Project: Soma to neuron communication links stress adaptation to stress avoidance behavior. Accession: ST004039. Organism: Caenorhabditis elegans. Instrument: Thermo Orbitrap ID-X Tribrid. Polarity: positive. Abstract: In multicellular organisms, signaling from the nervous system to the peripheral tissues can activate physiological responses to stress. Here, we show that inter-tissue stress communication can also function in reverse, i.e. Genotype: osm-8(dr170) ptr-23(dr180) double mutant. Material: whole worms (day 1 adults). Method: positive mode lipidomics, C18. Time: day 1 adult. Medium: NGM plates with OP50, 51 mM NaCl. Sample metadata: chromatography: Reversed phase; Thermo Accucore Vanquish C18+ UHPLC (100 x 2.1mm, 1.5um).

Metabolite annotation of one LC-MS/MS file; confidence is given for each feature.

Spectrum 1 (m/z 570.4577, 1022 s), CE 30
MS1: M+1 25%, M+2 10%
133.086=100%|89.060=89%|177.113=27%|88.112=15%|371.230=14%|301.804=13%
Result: Likely formula C29H60O9 ([M+NH4]+, ion C29H64NO9+). Confidence 0.94.
Annotated peaks: 89.060 C4H9O2+; 133.086 C6H13O3+; 177.113 C8H17O4+
Ranked candidates for C29H60O9 [M+NH4]+: CCCCCCCCCCCC(C)OCCOCCOCCOCCOCCOCCOCCOCCO: 0.26; CCCCCCCCCCCCCOCCOCCOCCOCCOCCOCCOCCOCCO: 0.14; CCCCCCCCCCC(CC)OCCOCCOCCOCCOCCOCCOCCOCCO (in silico): 0.04; CCCCCCC(CCCCCC)OCCOCCOCCOCCOCCOCCOCCOCCO (in silico): 0.03; not listed: 0.53

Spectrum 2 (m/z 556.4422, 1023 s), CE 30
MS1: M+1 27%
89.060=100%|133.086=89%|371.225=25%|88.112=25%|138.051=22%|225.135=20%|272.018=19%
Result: Composition C28H62NO9+; not identified further. Confidence 0.98.
Annotated peaks: 89.060 C4H9O2+; 133.086 C6H13O3+; 225.135 C12H19NO3+•

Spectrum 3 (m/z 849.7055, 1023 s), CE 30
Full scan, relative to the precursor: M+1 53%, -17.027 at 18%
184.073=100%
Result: Composition C47H98N2O8P+; not identified further. Confidence 0.95.
Annotated peaks: 184.073 C5H15NO4P+

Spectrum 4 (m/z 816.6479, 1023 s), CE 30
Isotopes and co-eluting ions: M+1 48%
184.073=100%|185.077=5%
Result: Likely formula C46H90NO8P ([M+H]+, ion C46H91NO8P+). Confidence 1.00.
Annotated peaks: 184.073 C5H15NO4P+

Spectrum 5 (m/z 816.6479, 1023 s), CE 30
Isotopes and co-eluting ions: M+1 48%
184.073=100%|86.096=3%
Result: Likely formula C46H90NO8P ([M+H]+, ion C46H91NO8P+). Confidence 1.00.
Annotated peaks: 184.073 C5H15NO4P+

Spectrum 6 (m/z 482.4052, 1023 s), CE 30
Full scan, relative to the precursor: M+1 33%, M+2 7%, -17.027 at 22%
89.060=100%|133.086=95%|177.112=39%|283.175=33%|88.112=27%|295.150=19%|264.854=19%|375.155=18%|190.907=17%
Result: Composition C25H56NO7+; not identified further. Confidence 0.98.
Annotated peaks: 283.175 C12H27O7+

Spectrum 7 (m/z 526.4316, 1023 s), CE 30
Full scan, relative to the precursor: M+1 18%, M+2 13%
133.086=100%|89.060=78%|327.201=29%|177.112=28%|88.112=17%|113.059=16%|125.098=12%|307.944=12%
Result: Likely formula C27H56O8 ([M+NH4]+, ion C27H60NO8+). Confidence 0.96.
Annotated peaks: 113.059 C6H9O2+; 327.201 C14H31O8+
Ranked candidates for C27H56O8 [M+NH4]+: CCCCCCCCCCCCCOCCOCCOCCOCCOCCOCCOCCO: 0.19; CCCCCCCCCCCC(C)OCCOCCOCCOCCOCCOCCOCCO (in silico): 0.10; not listed: 0.71

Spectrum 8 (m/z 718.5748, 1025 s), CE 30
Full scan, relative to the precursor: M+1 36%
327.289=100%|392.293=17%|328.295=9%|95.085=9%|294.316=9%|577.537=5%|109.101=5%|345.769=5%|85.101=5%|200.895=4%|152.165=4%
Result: Likely formula C40H80NO7P ([M+H]+, ion C40H81NO7P+). Confidence 0.98.
Annotated peaks: 85.101 C6H13+; 95.085 C7H11+; 109.101 C8H13+; 294.316 C20H40N+; 327.289 C20H39O3+; 392.293 C20H43NO4P+

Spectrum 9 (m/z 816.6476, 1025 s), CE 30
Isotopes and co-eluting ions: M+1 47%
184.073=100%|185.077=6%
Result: Likely formula C46H90NO8P ([M+H]+, ion C46H91NO8P+). Confidence 1.00.
Annotated peaks: 184.073 C5H15NO4P+

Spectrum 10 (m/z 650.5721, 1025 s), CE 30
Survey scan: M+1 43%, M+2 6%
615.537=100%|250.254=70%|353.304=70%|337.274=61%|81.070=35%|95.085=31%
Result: diacylglycerol; DG 18:2_19:1; C40H72O5; [M+NH4]+. Double-bond positions are not determined.
Annotated peaks: 81.070 C6H9+; 95.085 C7H11+; 353.304 C22H41O3+

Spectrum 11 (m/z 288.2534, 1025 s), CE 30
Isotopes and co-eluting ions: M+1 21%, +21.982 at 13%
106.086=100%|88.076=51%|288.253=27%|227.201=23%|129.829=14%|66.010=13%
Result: Lauryl diethanolamide, CCCCCCCCCCCC(=O)N(CCO)CCO or a close isomer (C16H33NO3, [M+H]+). Confidence 0.98.
Annotated peaks: 66.010 C4H2O+•; 88.076 C4H10NO+; 106.086 C4H12NO2+; 227.201 C14H27O2+ (C2H7NO lost); 288.253 C16H34NO3+ precursor
Ranked candidates for C16H33NO3 [M+H]+: Lauryl diethanolamide, CCCCCCCCCCCC(=O)N(CCO)CCO: 0.16; not listed: 0.84

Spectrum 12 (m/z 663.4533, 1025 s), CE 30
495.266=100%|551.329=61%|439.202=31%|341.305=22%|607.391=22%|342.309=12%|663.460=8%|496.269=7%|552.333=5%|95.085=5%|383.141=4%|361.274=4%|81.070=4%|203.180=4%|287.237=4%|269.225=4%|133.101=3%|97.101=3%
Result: Tentative: Tris(2,4-di-tert-butylphenyl)phosphate (C42H63O4P, [M+H]+), c1(OP(=O)(Oc2ccc(C(C)(C)C)cc2C(C)(C)C)Oc2ccc(C(C)(C)C)cc2C(C)(C)C)ccc(C(C)(C)C)cc1C(C)(C)C, or a close isomer.
Annotated peaks: 383.141 C22H24O4P+; 439.202 C26H32O4P+; 495.266 C30H40O4P+; 551.329 C34H48O4P+; 607.391 C38H56O4P+ (C4H8 lost); 663.460 C42H64O4P+ precursor

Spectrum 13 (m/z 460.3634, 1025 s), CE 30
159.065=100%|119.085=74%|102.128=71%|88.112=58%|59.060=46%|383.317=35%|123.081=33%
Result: Composition C25H50NO6+; not identified further. Confidence 0.96.
Annotated peaks: 119.085 C9H11+; 123.081 C8H11O+; 159.065 C7H11O4+

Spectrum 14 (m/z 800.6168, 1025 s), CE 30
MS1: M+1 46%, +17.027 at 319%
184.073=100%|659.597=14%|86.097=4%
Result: Composition C45H87NO8P+; not identified further. Likely class: Glycerophospholipids. Confidence 0.98.
Annotated peaks: 184.073 C5H15NO4P+; 659.597 C43H79O4+

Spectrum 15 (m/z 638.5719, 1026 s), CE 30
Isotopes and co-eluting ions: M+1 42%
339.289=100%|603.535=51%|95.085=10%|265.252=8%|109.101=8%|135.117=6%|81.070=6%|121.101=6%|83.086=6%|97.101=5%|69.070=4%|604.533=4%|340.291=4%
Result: Lipid: DG 18:1_18:1 (C39H72O5, [M+NH4]+). Double-bond positions are not determined.
Annotated peaks: 69.070 C5H9+; 81.070 C6H9+; 83.086 C6H11+; 95.085 C7H11+; 97.101 C7H13+; 109.101 C8H13+; 121.101 C9H13+; 135.117 C10H15+; 265.252 C18H33O+; 339.289 C21H39O3+; 603.535 C39H71O4+ (H2O + NH3 lost)

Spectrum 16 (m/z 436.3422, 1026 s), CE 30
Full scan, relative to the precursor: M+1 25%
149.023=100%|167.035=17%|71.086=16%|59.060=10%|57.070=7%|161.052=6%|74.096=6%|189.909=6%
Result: Likely formula C26H42O4 ([M+NH4]+, ion C26H46NO4+). Confidence 0.95.
Annotated peaks: 57.070 C4H9+; 71.086 C5H11+; 149.023 C8H5O3+; 167.035 C8H7O4+

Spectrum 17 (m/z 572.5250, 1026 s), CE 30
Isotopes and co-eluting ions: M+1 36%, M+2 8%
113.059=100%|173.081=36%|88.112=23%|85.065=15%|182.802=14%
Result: Best ion formula, uncertain: C34H70NO5+. Confidence 0.64.
Annotated peaks: 85.065 C5H9O+; 88.112 C5H14N+; 113.059 C6H9O2+; 173.081 C8H13O4+

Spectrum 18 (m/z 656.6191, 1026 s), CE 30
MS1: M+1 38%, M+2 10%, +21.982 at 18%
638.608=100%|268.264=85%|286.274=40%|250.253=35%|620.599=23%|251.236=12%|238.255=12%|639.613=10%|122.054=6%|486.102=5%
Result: Lipid Cer 40:0;O4 (C40H81NO5, [M+H]+); chains and positions are not fixed. Confidence 0.97.
Annotated peaks: 250.253 C17H32N+; 251.236 C17H31O+; 268.264 C17H34NO+; 286.274 C17H36NO2+; 638.608 C40H80NO4+ (H2O lost)
